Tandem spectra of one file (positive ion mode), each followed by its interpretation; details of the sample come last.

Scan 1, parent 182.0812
- LARGE, >33%: 136.0758 [C8H10NO+] 123.0440 [C7H7O2+]
- MEDIUM, 8-33%: 165.0548 [C9H9O3+] 147.0439 [C9H7O2+] 138.0915 119.0491 [C8H7O+] 91.0541 [C7H7+]
- SMALL, <8%: 182.0809 [precursor] 109.0757 95.0491 [C6H7O+]
Assignment: Putatively Tyrosine (C9H11NO3, [M+H]+): c1(CC(N)C(=O)O)ccc(O)cc1. RT = 7.8 min CE 40.

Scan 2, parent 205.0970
- LARGE, >33%: 188.0704 [C11H10NO2+] 146.0599 [C9H8NO+]
- MEDIUM, 8-33%: 159.0914 [C10H11N2+ tryptophan immonium] 144.0808 [C10H10N+] 118.0650 [C8H8N+ (*c1c[nH]c2ccccc12)]
- SMALL, <8%: 170.0601 [C11H8NO+] 160.0755 [C10H10NO+] 142.0645 [C10H8N+] 132.0806 [C9H10N+ (*Cc1c[nH]c2ccccc12)] 74.0234 [C2H4NO2+]
Assignment: [M+H]+, C11H12N2O2, NC(Cc1c[nH]c2ccccc12)C(=O)O, Tryptophan [level 2]. RT = 7.8 min CE 40.

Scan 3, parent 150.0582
- LARGE, >33%: 133.0317 [C5H9O2S+] 104.0527 [C4H10NS+] 72.0444 61.0109 [C2H5S+] 56.0498 [C3H6N+]
- MEDIUM, 8-33%: 132.0654 102.0550 [C4H8NO2+] 87.0263 [C4H7S+] 74.0599 [C3H8NO+] 73.0284
Assignment: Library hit: Methionine; C5H11NO2S; [M+H]+; CSCCC(N)C(=O)O. RT = 7.6 min CE 40.

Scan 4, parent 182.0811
- LARGE, >33%: 136.0757 [C8H10NO+] 123.0440 [C7H7O2+]
- MEDIUM, 8-33%: 165.0544 [C9H9O3+] 164.0706 154.0610 147.0439 [C9H7O2+] 119.0492 [C8H7O+] 108.0556 91.0542 [C7H7+]
- SMALL, <8%: 100.1120
Assignment: C9H11NO3, [M+H]+: Tyrosine or an isomer (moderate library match). NC(Cc1ccc(O)cc1)C(=O)O. RT = 8.0 min CE 40.

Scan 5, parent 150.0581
- LARGE, >33%: 133.0317 [C5H9O2S+] 104.0526 [C4H10NS+] 72.0444 61.0109 [C2H5S+] 56.0498 [C3H6N+]
- MEDIUM, 8-33%: 132.0654 102.0549 [C4H8NO2+] 87.0262 [C4H7S+] 85.0284 [C4H5O2+] 73.0283
Assignment: [M+H]+ of C5H11NO2S. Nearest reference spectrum Methionine, CSCCC(N)C(=O)O; the fit is partial, so an isomer is as likely. RT = 7.4 min CE 40.

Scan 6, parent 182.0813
- LARGE, >33%: 136.0757 [C8H10NO+] 123.0440 [C7H7O2+]
- MEDIUM, 8-33%: 165.0546 [C9H9O3+] 147.0437 [C9H7O2+] 119.0492 [C8H7O+] 91.0542 [C7H7+]
- SMALL, <8%: 182.0812 [precursor] 109.0761 98.9753 95.0491 [C6H7O+]
Assignment: C9H11NO3, seen as [M+H]+. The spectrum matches Tyrosine, NC(Cc1ccc(O)cc1)C(=O)O (MSI level 2). RT = 7.3 min CE 40.

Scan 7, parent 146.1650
- LARGE, >33%: 72.0808 [C4H10N+ (*CCCCN)]
- MEDIUM, 8-33%: 129.1384 [C7H17N2+] 128.0705 112.1120 84.0807
- SMALL, <8%: 146.1647 [precursor] 110.0600 86.0599 75.0917 [C3H11N2+] 58.0654 [C3H8N+]
Assignment: Putatively spermidine (C7H19N3, [M+H]+): NCCCCNCCCN. RT = 7.8 min CE 40.

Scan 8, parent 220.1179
- LARGE, >33%: 90.0549 [C3H8NO2+]
- MEDIUM, 8-33%: 202.1076 [C9H16NO4+] 184.0970 [C9H14NO3+] 142.0865 [C7H12NO2+] 124.0760 [C7H10NO+] 116.0340 [C4H6NO3+ (*C(=O)NCCC(=O)O)] 103.0753 [C5H11O2+ (*C(O)C(C)(C)CO)] 98.0233 [C4H4NO2+] 85.0648 [C5H9O+] 72.0444 [C3H6NO+]
Assignment: Level 2: pantothenic acid | C9H17NO5 | [M+H]+ | CC(C)(CO)C(O)C(=O)NCCC(=O)O. RT = 7.7 min CE 40.

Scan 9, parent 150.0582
- LARGE, >33%: 133.0317 [C5H9O2S+] 104.0528 [C4H10NS+] 61.0108 [C2H5S+] 56.0498 [C3H6N+]
- MEDIUM, 8-33%: 102.0550 [C4H8NO2+] 87.0263 [C4H7S+]
- SMALL, <8%: 150.0583 [precursor] 84.0442 [C4H6NO+] 74.0600 [C3H8NO+] 74.0236 [C2H4NO2+]
Assignment: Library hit: Methionine; C5H11NO2S; [M+H]+; CSCCC(N)C(=O)O. RT = 7.8 min CE 40.

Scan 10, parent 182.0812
- LARGE, >33%: 136.0757 [C8H10NO+] 123.0439 [C7H7O2+] 119.0491 [C8H7O+]
- MEDIUM, 8-33%: 165.0545 [C9H9O3+] 147.0439 [C9H7O2+] 91.0542 [C7H7+]
- SMALL, <8%: 182.0818 [precursor] 109.0758 95.0491 [C6H7O+] 88.0214
Assignment: Tyrosine, C9H11NO3, [M+H]+, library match (level 2). SMILES NC(Cc1ccc(O)cc1)C(=O)O. RT = 7.5 min CE 40.

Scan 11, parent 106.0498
- LARGE, >33%: 60.0446 [C2H6NO+]
- MEDIUM, 8-33%: 88.0393 [C3H6NO2+]
- SMALL, <8%: 106.0500 [precursor] 89.0422 88.0758 70.0653 70.0288
Assignment: C3H8NO3+; most likely C3H7NO3 as [M+H]+. No structure assigned. RT = 7.6 min CE 40.
Candidates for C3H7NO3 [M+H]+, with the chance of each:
  SERINE, NC(CO)C(=O)O: 46%
  something else: 54%

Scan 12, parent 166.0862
- LARGE, >33%: 120.0808 [C8H10N+ phenylalanine immonium]
- SMALL, <8%: 131.0492 107.0494 103.0539
Assignment: Phenylalanine, NC(Cc1ccccc1)C(=O)O; C9H11NO2, [M+H]+. No standard was run. RT = 8.0 min CE 40.
Candidates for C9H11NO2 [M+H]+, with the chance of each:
  Phenylalanine, NC(Cc1ccccc1)C(=O)O: 94%
  something else: 6%

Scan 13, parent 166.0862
- LARGE, >33%: 120.0808 [C8H10N+]
- SMALL, <8%: 166.0865 [precursor] 131.0492 [C9H7O+] 107.0491 [C7H7O+] 103.0542 [C8H7+] 93.0696 [C7H9+]
Assignment: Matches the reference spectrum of Phenylalanine. Formula C9H11NO2, ion [M+H]+, structure NC(Cc1ccccc1)C(=O)O. RT = 7.4 min CE 40.

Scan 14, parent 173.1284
- LARGE, >33%: 87.0997 86.0964 [C5H12N+] 70.0652 [C4H8N+]
- MEDIUM, 8-33%: 158.0962 134.1067 130.0972 116.0706 [C5H10NO2+] 88.1031 60.0559
- SMALL, <8%: 130.0650
Assignment: Ion formula C8H17N2O2+; adduct and structure open. RT = 7.7 min CE 40.

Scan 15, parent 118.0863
- LARGE, >33%: 72.0808 [C4H10N+]
- MEDIUM, 8-33%: 118.0862 [precursor]
- SMALL, <8%: 68.9958 64.9451 55.0545 [C4H7+]
Assignment: Ion formula C5H12NO2+; adduct and structure open. Likely class: Carboxylic acids and derivatives. RT = 7.5 min CE 40.

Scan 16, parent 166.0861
- LARGE, >33%: 120.0807 [C8H10N+ phenylalanine immonium]
- SMALL, <8%: 131.0489 107.0491 103.0540 [C8H7+]
Assignment: Phenylalanine, NC(Cc1ccccc1)C(=O)O; C9H11NO2, [M+H]+. No standard was run. Likely class: Carboxylic acids and derivatives. RT = 7.6 min CE 40.
Candidates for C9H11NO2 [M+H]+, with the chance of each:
  Phenylalanine, NC(Cc1ccccc1)C(=O)O: 94%
  something else: 6%

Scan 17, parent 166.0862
- LARGE, >33%: 120.0807 [C8H10N+ phenylalanine immonium]
- SMALL, <8%: 166.0867 [precursor] 131.0491 107.0492 103.0541 [C8H7+]
Assignment: Phenylalanine, NC(Cc1ccccc1)C(=O)O; C9H11NO2, [M+H]+. No standard was run. RT = 7.8 min CE 40.
Candidates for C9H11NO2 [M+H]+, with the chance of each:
  Phenylalanine, NC(Cc1ccccc1)C(=O)O: 94%
  something else: 6%

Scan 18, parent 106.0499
- LARGE, >33%: 60.0447 [C2H6NO+]
- MEDIUM, 8-33%: 88.0393 [C3H6NO2+]
- SMALL, <8%: 106.0500 [precursor] 89.0420 88.0755 70.0652 70.0287
Assignment: C3H8NO3+; most likely C3H7NO3 as [M+H]+. No structure assigned. RT = 7.3 min CE 40.
Candidates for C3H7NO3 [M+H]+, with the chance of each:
  SERINE, NC(CO)C(=O)O: 46%
  something else: 54%

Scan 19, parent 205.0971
- LARGE, >33%: 188.0704 [C11H10NO2+] 146.0600 [C9H8NO+]
- MEDIUM, 8-33%: 159.0918 [C10H11N2+ tryptophan immonium] 144.0807 [C10H10N+] 118.0651 [C8H8N+ (*c1c[nH]c2ccccc12)]
- SMALL, <8%: 191.9359 170.0601 [C11H8NO+] 142.0646 [C10H8N+] 132.0806 [C9H10N+ (*Cc1c[nH]c2ccccc12)] 74.0235 [C2H4NO2+]
Assignment: [M+H]+, C11H12N2O2, NC(Cc1c[nH]c2ccccc12)C(=O)O, Tryptophan [level 2]. RT = 7.4 min CE 40.

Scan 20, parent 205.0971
- LARGE, >33%: 188.0705 [C11H10NO2+] 146.0600 [C9H8NO+]
- MEDIUM, 8-33%: 159.0918 [C10H11N2+ tryptophan immonium] 144.0809 [C10H10N+] 118.0651 [C8H8N+ (*c1c[nH]c2ccccc12)]
- SMALL, <8%: 170.0599 [C11H8NO+] 143.0729 142.0648 [C10H8N+] 132.0809 [C9H10N+ (*Cc1c[nH]c2ccccc12)] 74.0234 [C2H4NO2+]
Assignment: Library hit: Tryptophan; C11H12N2O2; [M+H]+; NC(Cc1c[nH]c2ccccc12)C(=O)O. RT = 7.6 min CE 40.

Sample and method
Source given for the study: Homo sapiens
MS platform: Thermo Q Exactive Plus Orbitrap
Preparation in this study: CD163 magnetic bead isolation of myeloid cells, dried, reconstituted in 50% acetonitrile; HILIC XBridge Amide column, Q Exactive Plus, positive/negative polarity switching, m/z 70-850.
Sample: chromatography: HILIC; Water''s Xbridge amide (100 x 3mm, 3.5 um); material: Brain
Study: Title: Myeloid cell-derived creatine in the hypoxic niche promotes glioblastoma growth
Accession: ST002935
